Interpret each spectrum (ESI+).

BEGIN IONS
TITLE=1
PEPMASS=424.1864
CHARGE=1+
133.101 10 C10H13+
209.154 7 C13H21O2+
303.136 10 C19H17N3O+•
320.175 13 C20H22N3O+
332.139 9 C20H18N3O2+ (loss of C3H8O3)
332.176 12 C21H22N3O+ (loss of C2H4O4)
346.155 8 C21H20N3O2+ (loss of C2H6O3)
347.162 10 C21H21N3O2+•
378.181 93 C22H24N3O3+ (loss of CH2O2)
424.186 100 C23H26N3O5+ precursor
END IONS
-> Likely formula C23H25N3O5 ([M+H]+, ion C23H26N3O5+). Energy setting: 27.5.

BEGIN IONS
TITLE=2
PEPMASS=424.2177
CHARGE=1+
99.044 24
119.085 15 C9H11+
120.081 13
121.101 27 C9H13+
145.101 20 C11H13+
163.112 18 C11H15O+
173.096 25 C12H13O+
191.106 100 C12H15O2+
209.117 39 C12H17O3+
227.127 21 C12H19O4+
END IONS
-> Level 3: related to the [M+NH4]+ ion of Atractyloside A, CC(C)(OC1OC(CO)C(O)C(O)C1O)C1CCC(O)(CO)C2CC(=O)C(C)(O)C2C1, with -C3H6 (-42.0470 Da). Ion C18H34NO10+, neutral C18H30O10. The link is tentative. Energy setting: 27.5.

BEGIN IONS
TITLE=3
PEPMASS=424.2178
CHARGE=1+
69.034 12 C4H5O+
81.034 14 C5H5O+
85.029 70 C4H5O2+
97.029 19 C5H5O2+
99.044 45 C5H7O2+
103.039 100 C4H7O3+
109.029 15 C6H5O2+
127.039 88 C6H7O3+
145.049 35 C6H9O4+
163.060 35 C6H11O5+
END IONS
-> Likely formula C18H30O10 ([M+NH4]+, ion C18H34NO10+). Class: Saccharolipids. Energy setting: 27.5.
Possible structures for C18H30O10 [M+NH4]+ (probability): CCC=CCCOC1OC(COC(=O)CC(C)(O)CC(=O)O)C(O)C(O)C1O (in silico): 0.16 | none of these: 0.84

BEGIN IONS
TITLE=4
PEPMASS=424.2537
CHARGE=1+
81.070 42 C6H9+
95.086 39 C7H11+
107.086 36 C8H11+
123.117 74
133.101 30 C10H13+
147.117 35 C11H15+
173.132 46 C13H17+
191.143 34 C13H19O+
209.153 50 C13H21O2+
227.164 100 C13H23O3+
END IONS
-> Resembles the [M+NH4]+ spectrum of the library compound (CC(=O)CCC1=C(C)C(OC2OC(CO)C(O)C(O)C2O)C(O)CC1(C)C, m/z 406.2435); the precursor differs by +H2O. Ion formula C19H38NO9+. Treat the relationship as a lead only. Energy setting: 27.5.

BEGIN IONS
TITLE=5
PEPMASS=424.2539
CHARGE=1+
69.071 26 C5H9+
81.070 40 C6H9+
85.029 50 C4H5O2+
95.086 37 C7H11+
107.086 30 C8H11+
123.117 100 C9H15+
173.132 43 C13H17+
191.143 34 C13H19O+
209.153 61 C13H21O2+
227.164 70 C13H23O3+
END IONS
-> The ion is C19H38NO9+. Energy setting: 27.5.

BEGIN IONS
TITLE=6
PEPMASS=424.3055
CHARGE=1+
67.055 29 C5H7+
79.055 26 C6H7+
81.070 34 C6H9+
91.055 50 C7H7+
93.070 30 C7H9+
105.070 62 C8H9+
119.086 49 C9H11+
131.085 43 C10H11+
371.257 25 C24H35O3+ (loss of 2 H2O + NH3)
389.268 100 C24H37O4+ (loss of H2O + NH3)
END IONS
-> Likely formula C24H38O5 ([M+NH4]+, ion C24H42NO5+). Energy setting: 27.5.

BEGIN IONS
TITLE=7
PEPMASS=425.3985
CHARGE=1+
55.055 28 C4H7+
57.071 22 C4H9+
67.055 43 C5H7+
69.071 48 C5H9+
79.055 19 C6H7+
81.070 60 C6H9+
83.086 25 C6H11+
95.086 100 C7H11+
109.101 26 C8H13+
407.388 17 C27H51O2+ (loss of H2O)
END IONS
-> Likely formula C27H52O3 ([M+H]+, ion C27H53O3+). Energy setting: 27.5.

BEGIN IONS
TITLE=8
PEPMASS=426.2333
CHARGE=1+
69.034 10 C4H5O+
81.034 12 C5H5O+
85.029 60 C4H5O2+
97.029 16 C5H5O2+
99.044 46 C5H7O2+
103.039 100 C4H7O3+
109.029 17 C6H5O2+
127.039 84 C6H7O3+
145.049 32 C6H9O4+
163.060 32 C6H11O5+
END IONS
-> Likely formula C18H32O10 ([M+NH4]+, ion C18H36NO10+). Class: Saccharolipids. Energy setting: 27.5.

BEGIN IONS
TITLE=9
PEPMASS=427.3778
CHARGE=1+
55.055 40 C4H7+
67.055 62 C5H7+
69.071 53 C5H9+
81.070 100 C6H9+
83.086 28 C6H11+
93.070 27 C7H9+
95.086 81 C7H11+
109.102 43 C8H13+
373.346 30 C26H45O+ (loss of 3 H2O)
391.357 71 C26H47O2+ (loss of 2 H2O)
END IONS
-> Likely formula C26H50O4 ([M+H]+, ion C26H51O4+). Class: Fatty Acyls. Energy setting: 27.5.
Possible structures for C26H50O4 [M+H]+ (probability): Hexacosanedioate, O=C(O)CCCCCCCCCCCCCCCCCCCCCCCCC(=O)O: 0.46 | none of these: 0.54

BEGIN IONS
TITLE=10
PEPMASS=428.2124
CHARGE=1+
69.071 17 C5H9+
81.034 17 C5H5O+
85.029 70 C4H5O2+
87.081 18 C5H11O+
97.029 22 C5H5O2+
99.044 50 C5H7O2+
103.039 100 C4H7O3+
127.039 93 C6H7O3+
145.049 27 C6H9O4+
273.133 23
END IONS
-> Likely formula C17H30O11 ([M+NH4]+, ion C17H34NO11+). Energy setting: 27.5.

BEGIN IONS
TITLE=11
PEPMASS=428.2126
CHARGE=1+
61.029 10 C2H5O2+
69.034 18 C4H5O+
69.071 24 C5H9+
81.034 6 C5H5O+
85.029 100 C4H5O2+
97.029 21 C5H5O2+
109.029 9 C6H5O2+
127.039 22 C6H7O3+
145.049 32 C6H9O4+
163.060 15 C6H11O5+
END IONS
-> Likely formula C17H30O11 ([M+NH4]+, ion C17H34NO11+). Class: Fatty Acyls. Energy setting: 27.5.
Possible structures for C17H30O11 [M+NH4]+ (probability): CC(C)=CCOC1OC(COC2OC(CO)C(O)C(O)C2O)C(O)C(O)C1O: 0.35 | Lentztrehalose B, CC(C)=CCOC1C(CO)OC(OC2OC(CO)C(O)C(O)C2O)C(O)C1O: 0.03 | none of these: 0.62

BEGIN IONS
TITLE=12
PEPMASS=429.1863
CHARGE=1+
84.045 14 C4H6NO+
85.029 6 C4H5O2+
93.070 5 C7H9+
121.065 100 C8H9O+
130.050 9 C5H8NO3+
138.091 9 C8H12NO+
250.107 7 C13H16NO4+
267.133 14 C13H19N2O4+
429.186 11 C19H29N2O9+ precursor
END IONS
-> Likely formula C19H28N2O9 ([M+H]+, ion C19H29N2O9+). Energy setting: 27.5.
Possible structures for C19H28N2O9 [M+H]+ (probability): NC(CCC(=O)NCCc1ccc(OC2OC(CO)C(O)C(O)C2O)cc1)C(=O)O (in silico): 0.18 | NC(=O)CCC(NCCc1ccc(OC2OC(CO)C(O)C(O)C2O)cc1)C(=O)O (in silico): 0.04 | none of these: 0.78

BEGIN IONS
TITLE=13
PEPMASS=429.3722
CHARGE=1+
57.071 25 C4H9+
71.086 13 C5H11+
81.070 11 C6H9+
137.096 16 C9H13O+
149.096 15 C10H13O+
163.111 19 C11H15O+
165.091 100 C10H13O2+
177.091 17 C11H13O2+
191.106 10 C12H15O2+
429.371 52 C29H49O2+ precursor
END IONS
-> The ion is C29H49O2+. Class: Prenol lipids. Energy setting: 27.5.
Possible structures for C29H48O2 [M+H]+ (probability): Cc1c(C)c2c(c(C)c1O)CCC(C)(C=CCC(C)CCCC(C)CCCC(C)C)O2: 0.26 | none of these: 0.74

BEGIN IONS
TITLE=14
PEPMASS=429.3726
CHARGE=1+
57.071 24 C4H9+
71.086 14 C5H11+
107.086 12 C8H11+
137.096 16 C9H13O+
149.096 19 C10H13O+
163.112 16 C11H15O+
165.091 100 C10H13O2+
177.091 14 C11H13O2+
191.106 13 C12H15O2+
429.373 53 C29H49O2+ precursor
END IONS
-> The ion is C29H49O2+. Class: Prenol lipids. Energy setting: 27.5.
Possible structures for C29H48O2 [M+H]+ (probability): Cc1c(C)c2c(c(C)c1O)CCC(C)(C=CCC(C)CCCC(C)CCCC(C)C)O2: 0.26 | none of these: 0.74

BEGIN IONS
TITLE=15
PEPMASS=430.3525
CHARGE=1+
67.055 43 C5H7+
69.071 40 C5H9+
81.070 53 C6H9+
83.086 44 C6H11+
93.070 23 C7H9+
95.086 36 C7H11+
109.102 100 C8H13+
127.112 65 C8H15O+
287.222 38 C16H31O4+
395.316 41 C24H43O4+ (loss of H2O + NH3)
END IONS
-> Likely formula C24H44O5 ([M+NH4]+, ion C24H48NO5+). Energy setting: 27.5.

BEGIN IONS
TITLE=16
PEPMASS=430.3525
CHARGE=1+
67.055 53 C5H7+
69.071 46 C5H9+
81.070 81 C6H9+
83.086 35 C6H11+
93.070 48 C7H9+
95.086 100 C7H11+
109.101 73 C8H13+
121.101 33 C9H13+
251.200 93
269.211 100 C16H29O3+
END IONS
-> Likely formula C24H44O5 ([M+NH4]+, ion C24H48NO5+). Energy setting: 27.5.

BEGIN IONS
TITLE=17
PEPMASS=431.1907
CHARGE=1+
57.034 15 C3H5O+
71.050 34 C4H7O+
73.029 6 C3H5O2+
75.045 10 C3H7O2+
83.050 8 C5H7O+
85.029 100 C4H5O2+
97.029 9 C5H5O2+
127.039 6 C6H7O3+
129.055 17 C6H9O3+
147.065 11 C6H11O4+
END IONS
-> Likely formula C20H30O10 ([M+H]+, ion C20H31O10+). Class: Organooxygen compounds. Energy setting: 27.5.
Possible structures for C20H30O10 [M+H]+ (probability): CC1OC(OC2C(OCCc3ccccc3)OC(CO)C(O)C2O)C(O)C(O)C1O: 0.06 | 2-Phenylethyl D-rutinoside, CC1OC(OCC2OC(OCCc3ccccc3)C(O)C(O)C2O)C(O)C(O)C1O: 0.04 | none of these: 0.90

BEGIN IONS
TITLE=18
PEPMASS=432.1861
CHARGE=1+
71.050 6 C4H7O+
85.029 6 C4H5O2+
106.065 100 C7H8N+
118.065 4 C8H8N+
END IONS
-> Tentative composition C19H30NO10+. Energy setting: 27.5.

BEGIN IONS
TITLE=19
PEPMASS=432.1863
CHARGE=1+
71.050 5 C4H7O+
85.029 6 C4H5O2+
106.065 100 C7H8N+
118.065 4 C8H8N+
END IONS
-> Tentative composition C19H30NO10+. Energy setting: 27.5.

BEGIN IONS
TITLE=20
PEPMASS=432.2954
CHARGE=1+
55.055 25 C4H7+
67.055 15 C5H7+
69.071 34 C5H9+
81.070 24 C6H9+
83.086 24 C6H11+
87.008 29 C3H3O3+
95.086 21 C7H11+
237.221 16 C16H29O+
397.258 100 C22H37O6+ (loss of H2O + NH3)
415.268 16 C22H39O7+ (loss of NH3)
END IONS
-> Likely formula C22H38O7 ([M+NH4]+, ion C22H42NO7+). Energy setting: 27.5.

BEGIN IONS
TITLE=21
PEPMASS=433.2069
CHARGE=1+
67.055 27 C5H7+
79.055 20 C6H7+
81.034 21 C5H5O+
81.070 17 C6H9+
83.050 21 C5H7O+
91.055 100 C7H7+
105.070 39 C8H9+
119.086 16 C9H11+
133.101 32 C10H13+
253.143 92 C14H21O4+
END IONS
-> Likely formula C20H32O10 ([M+H]+, ion C20H33O10+). Energy setting: 27.5.

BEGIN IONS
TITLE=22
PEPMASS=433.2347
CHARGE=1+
67.055 50 C5H7+
79.055 41 C6H7+
81.070 47 C6H9+
93.070 46 C7H9+
95.086 34 C7H11+
98.984 100 H4O4P+
107.086 27 C8H11+
121.101 21 C9H13+
261.221 33 C18H29O+
335.257 31 C21H35O3+ (loss of H3PO4)
END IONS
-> Likely formula C21H37O7P ([M+H]+, ion C21H38O7P+). Class: Glycerophospholipids. Energy setting: 27.5.

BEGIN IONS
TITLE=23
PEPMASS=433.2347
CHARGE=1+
67.055 82 C5H7+
79.055 54 C6H7+
81.070 84 C6H9+
93.070 61 C7H9+
95.086 66 C7H11+
98.984 100 H4O4P+
107.086 34 C8H11+
109.101 28 C8H13+
261.221 27 C18H29O+
335.257 87 C21H35O3+ (loss of H3PO4)
END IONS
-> Likely formula C21H37O7P ([M+H]+, ion C21H38O7P+). Class: Glycerophospholipids. Energy setting: 27.5.

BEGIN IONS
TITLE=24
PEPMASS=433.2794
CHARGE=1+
55.055 75 C4H7+
69.071 100 C5H9+
81.070 86 C6H9+
83.086 85 C6H11+
87.008 66 C3H3O3+
95.086 71 C7H11+
97.102 57 C7H13+
237.221 88 C16H29O+
255.231 67 C16H31O2+
415.268 67 C22H39O7+ (loss of H2O)
END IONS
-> Likely formula C22H40O8 ([M+H]+, ion C22H41O8+). Energy setting: 27.5.

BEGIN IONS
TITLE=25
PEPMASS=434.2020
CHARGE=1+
85.029 11 C4H5O2+
131.085 26 C10H11+
159.080 18 C11H11O+
163.075 52 C10H11O2+
165.091 25 C10H13O2+
191.070 29 C11H11O3+
191.106 24 C12H15O2+
209.117 100 C12H17O3+
219.101 14 C13H15O3+
237.112 58 C13H17O4+
END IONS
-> Likely formula C19H28O10 ([M+NH4]+, ion C19H32NO10+). Energy setting: 27.5.

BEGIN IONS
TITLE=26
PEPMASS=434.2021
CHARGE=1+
67.055 12 C5H7+
83.050 14 C5H7O+
101.060 17 C5H9O2+
113.060 100 C6H9O2+
129.070 11 C10H9+
131.049 26 C9H7O+
137.060 15 C8H9O2+
157.065 14 C11H9O+
189.091 12 C12H13O2+
272.112 11
END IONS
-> Likely formula C19H28O10 ([M+NH4]+, ion C19H32NO10+). Energy setting: 27.5.

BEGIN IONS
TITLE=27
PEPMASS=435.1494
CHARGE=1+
57.034 21 C3H5O+
71.050 51 C4H7O+
85.029 95 C4H5O2+
91.055 19 C7H7+
97.029 30 C5H5O2+
99.044 26 C5H7O2+
103.039 31 C4H7O3+
127.039 44 C6H7O3+
129.055 100 C6H9O3+
161.059 17 C10H9O2+
END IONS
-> Likely formula C18H26O12 ([M+H]+, ion C18H27O12+). Class: Saccharolipids. Energy setting: 27.5.
Possible structures for C18H26O12 [M+H]+ (probability): CC1=C(OC2OC(COC(=O)CC(C)(O)CC(=O)O)C(O)C(O)C2O)C(=O)C(C)O1 (in silico): 0.12 | none of these: 0.88

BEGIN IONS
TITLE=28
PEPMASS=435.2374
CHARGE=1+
67.055 72 C5H7+
79.055 61 C6H7+
81.070 69 C6H9+
91.055 100 C7H7+
93.070 69 C7H9+
105.070 83 C8H9+
117.070 60 C9H9+
131.085 65 C10H11+
233.117 61 C14H17O3+
399.216 61 C24H31O5+ (loss of 2 H2O)
END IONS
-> The ion is C24H35O7+. Energy setting: 27.5.

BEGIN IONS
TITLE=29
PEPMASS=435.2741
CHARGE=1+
55.055 12 C4H7+
67.055 9 C5H7+
69.071 18 C5H9+
81.070 13 C6H9+
83.086 10 C6H11+
95.086 14 C7H11+
97.102 10 C7H13+
119.049 24 C8H7O+
147.044 100 C9H7O2+
165.054 10 C9H9O3+
END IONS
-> Likely formula C25H38O6 ([M+H]+, ion C25H39O6+). Energy setting: 27.5.

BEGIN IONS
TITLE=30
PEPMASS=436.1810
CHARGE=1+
85.029 28 C4H5O2+
131.049 51 C9H7O+
133.065 20 C9H9O+
137.060 42 C8H9O2+
163.075 37 C10H11O2+
175.075 75 C11H11O2+
191.070 20 C11H11O3+
193.086 100 C11H13O3+
239.091 32 C12H15O5+
257.101 16
END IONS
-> The ion is C18H30NO11+. Energy setting: 27.5.

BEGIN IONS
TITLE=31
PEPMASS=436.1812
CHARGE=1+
85.029 22 C4H5O2+
131.049 61 C9H7O+
137.059 39 C8H9O2+
160.051 30 C10H8O2+•
161.059 22 C10H9O2+
163.075 48 C10H11O2+
175.075 99 C11H11O2+
191.070 33 C11H11O3+
193.086 100 C11H13O3+
239.091 38 C12H15O5+
END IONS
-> Likely formula C18H26O11 ([M+NH4]+, ion C18H30NO11+). Energy setting: 27.5.

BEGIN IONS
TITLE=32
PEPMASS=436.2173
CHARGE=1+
67.055 8 C5H7+
79.055 8 C6H7+
81.070 10 C6H9+
91.055 10 C7H7+
189.054 7 C11H9O3+
221.044 11 C11H9O5+
287.128 10 C17H19O4+
315.122 14
333.133 100 C18H21O6+
351.143 39 C18H23O7+ (loss of CH11NO3)
END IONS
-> Likely formula C19H30O10 ([M+NH4]+, ion C19H34NO10+). Energy setting: 27.5.

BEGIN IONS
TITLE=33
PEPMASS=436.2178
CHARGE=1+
67.055 9 C5H7+
79.055 11 C6H7+
81.070 8 C6H9+
91.055 11 C7H7+
93.070 8 C7H9+
221.044 10 C11H9O5+
287.127 10 C17H19O4+
315.123 17
333.133 100 C18H21O6+
351.143 45 C18H23O7+ (loss of CH11NO3)
END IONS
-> Likely formula C19H30O10 ([M+NH4]+, ion C19H34NO10+). Energy setting: 27.5.

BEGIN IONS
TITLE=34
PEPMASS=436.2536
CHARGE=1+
69.034 21 C4H5O+
83.050 17 C5H7O+
85.029 24 C4H5O2+
105.070 59 C8H9+
119.086 49 C9H11+
137.060 21 C8H9O2+
147.117 100 C11H15+
165.091 22 C10H13O2+
191.143 21 C13H19O+
221.153 22 C14H21O2+
END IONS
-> Likely formula C20H34O9 ([M+NH4]+, ion C20H38NO9+). Energy setting: 27.5.

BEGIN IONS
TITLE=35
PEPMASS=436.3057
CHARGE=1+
57.071 8 C4H9+
70.066 19 C4H8N+
88.076 23 C4H10NO+
102.092 18 C5H12NO+
103.018 4
135.044 8 C8H7O2+
163.039 100 C9H7O3+
207.065 83 C11H11O4+
256.263 46 C16H34NO+
436.305 73 C25H42NO5+ precursor
END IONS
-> Tentative composition C25H42NO5+. Energy setting: 27.5.

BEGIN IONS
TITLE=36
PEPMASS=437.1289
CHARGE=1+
57.034 4
69.034 10 C4H5O+
85.029 10 C4H5O2+
87.044 3
97.029 26 C5H5O2+
125.023 100 C6H5O3+
143.034 61 C6H7O4+
END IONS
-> Likely formula C17H24O13 ([M+H]+, ion C17H25O13+). Energy setting: 27.5.

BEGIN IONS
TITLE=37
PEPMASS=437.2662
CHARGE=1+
55.055 39
57.034 21
67.055 25
69.071 50
81.070 30 C6H9+
83.086 36 C6H11+
95.086 28 C7H11+
98.984 64 H4O4P+
155.010 33 C3H8O5P+
339.289 100 C21H39O3+ (loss of H3PO4)
END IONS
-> C21H41O7P, [M+H]+: LPA 18:1 or an isomer (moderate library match). Double-bond position and branching are not determined. Class: lysophosphatidic acid. Energy setting: 27.5.

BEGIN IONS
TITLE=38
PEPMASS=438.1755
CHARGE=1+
69.034 7 C4H5O+
85.029 26 C4H5O2+
95.013 8 C5H3O2+
107.049 27 C7H7O+
119.049 61 C8H7O+
121.065 9 C8H9O+
147.044 100 C9H7O2+
165.054 10 C9H9O3+
241.085 59 C15H13O3+
259.096 15 C15H15O4+
END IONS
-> Likely formula C21H24O9 ([M+NH4]+, ion C21H28NO9+). Class: Stilbenes. Energy setting: 27.5.

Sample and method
Source given for the study: Cycas revoluta
Acquired on: Q Exactive
Dataset: Reference metabolome of Cycas revoluta, several tissues, redundant spectra removed
